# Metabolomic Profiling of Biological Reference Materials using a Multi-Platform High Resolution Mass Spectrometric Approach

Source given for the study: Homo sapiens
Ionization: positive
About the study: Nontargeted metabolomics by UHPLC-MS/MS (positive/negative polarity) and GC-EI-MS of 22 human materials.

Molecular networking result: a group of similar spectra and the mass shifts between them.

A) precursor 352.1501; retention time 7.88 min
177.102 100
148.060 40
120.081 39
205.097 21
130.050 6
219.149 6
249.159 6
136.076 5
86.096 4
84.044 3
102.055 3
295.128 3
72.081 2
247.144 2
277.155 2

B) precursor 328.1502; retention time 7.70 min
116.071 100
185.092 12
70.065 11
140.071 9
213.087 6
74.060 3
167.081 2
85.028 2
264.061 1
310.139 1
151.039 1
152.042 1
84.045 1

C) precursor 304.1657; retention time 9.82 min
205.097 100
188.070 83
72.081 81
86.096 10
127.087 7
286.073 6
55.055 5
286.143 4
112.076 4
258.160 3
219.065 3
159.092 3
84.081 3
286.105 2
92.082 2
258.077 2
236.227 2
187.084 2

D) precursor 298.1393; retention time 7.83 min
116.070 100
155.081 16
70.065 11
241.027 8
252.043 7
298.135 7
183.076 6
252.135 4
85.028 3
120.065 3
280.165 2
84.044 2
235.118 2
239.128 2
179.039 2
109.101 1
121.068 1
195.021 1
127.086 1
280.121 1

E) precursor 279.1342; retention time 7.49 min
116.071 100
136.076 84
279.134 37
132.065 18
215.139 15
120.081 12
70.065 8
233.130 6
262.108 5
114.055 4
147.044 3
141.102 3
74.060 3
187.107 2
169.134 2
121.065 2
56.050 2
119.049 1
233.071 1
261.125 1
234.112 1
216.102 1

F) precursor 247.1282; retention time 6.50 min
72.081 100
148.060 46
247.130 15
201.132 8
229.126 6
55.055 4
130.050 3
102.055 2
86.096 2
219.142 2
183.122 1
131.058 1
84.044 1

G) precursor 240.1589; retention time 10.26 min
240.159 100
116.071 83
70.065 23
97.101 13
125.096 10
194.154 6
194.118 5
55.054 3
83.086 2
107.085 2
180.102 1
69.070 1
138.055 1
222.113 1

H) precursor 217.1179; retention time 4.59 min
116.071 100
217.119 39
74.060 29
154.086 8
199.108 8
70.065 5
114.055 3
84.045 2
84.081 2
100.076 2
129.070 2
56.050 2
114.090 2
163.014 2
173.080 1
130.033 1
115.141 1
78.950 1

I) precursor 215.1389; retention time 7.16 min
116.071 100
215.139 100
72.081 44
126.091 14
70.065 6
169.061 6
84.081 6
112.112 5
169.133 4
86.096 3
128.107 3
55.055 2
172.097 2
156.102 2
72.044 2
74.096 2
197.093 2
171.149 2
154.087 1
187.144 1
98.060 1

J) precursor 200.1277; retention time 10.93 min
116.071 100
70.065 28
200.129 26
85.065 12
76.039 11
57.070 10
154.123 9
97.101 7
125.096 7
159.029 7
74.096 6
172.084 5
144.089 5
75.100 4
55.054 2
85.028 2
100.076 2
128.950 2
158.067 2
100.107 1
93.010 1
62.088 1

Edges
H - I: 1.979 (+O -CH2)
F - I: 31.989 (+O2)
I - J: 15.011 (+HN)
C - I: 89.027 (+C6H3N)
B - H: 111.032 (+C5H5NO2)
E - H: 62.016 (+C5H2)
A - F: 105.022 (+C6H3NO)
G - J: 40.031 (+C3H4)
D - J: 98.012 (+C3H2N2O2)

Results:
I: Valylproline, C10H18N2O3, [M+H]+, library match (level 2). SMILES CC(C)C(N)C(=O)N1CCCC1C(=O)O. Compound class: Carboxylic acids and derivatives.
H: [M+H]+ of C9H16N2O4. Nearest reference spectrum H-thr-pro-oh, CC(O)C(N)C(=O)N1CCCC1C(=O)O; the fit is partial, so an isomer is as likely. Belongs to Carboxylic acids and derivatives.
F: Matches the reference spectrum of Val-Glu. Formula C10H18N2O5, ion [M+H]+, structure C(=O)(O)CCC(NC(=O)C(N)C(C)C)C(=O)O. Compound class: Organic acids and derivatives / Carboxylic acids and derivatives.
J: Composition C10H18NO3+; not identified further. Likely class: Carboxylic acids and derivatives.
C: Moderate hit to Val-trp, CC(C)C(N)C(=O)NC(Cc1c[nH]c2ccccc12)C(=O)O; C16H21N3O3 as [M+H]+. The formula is firmer than the structure. Class: Carboxylic acids and derivatives.
B: Ion C14H22N3O6+, likely [M+H]+ of C14H21N3O6; structure open.
E: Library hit: tyrosyl-proline; C14H18N2O4; [M+H]+; NC(Cc1ccc(O)cc1)C(=O)N1CCCC1C(=O)O. Compound class: Carboxylic acids and derivatives.
A: Composition C16H22N3O6+; not identified further. Likely class: Carboxylic acids and derivatives.
G: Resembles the [M+H-H2O]+ spectrum of 3-hydroxylauroyl proline (CCCCCCCCCC(O)CC(=O)N1CCCC1C(=O)O, m/z 296.2220); the precursor differs by -C4H8. (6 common, 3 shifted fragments) That gives C13H22NO3+. The formula is firmer than the structure.
D: Ion C13H20N3O5+, likely [M+H]+ of C13H19N3O5; structure open.
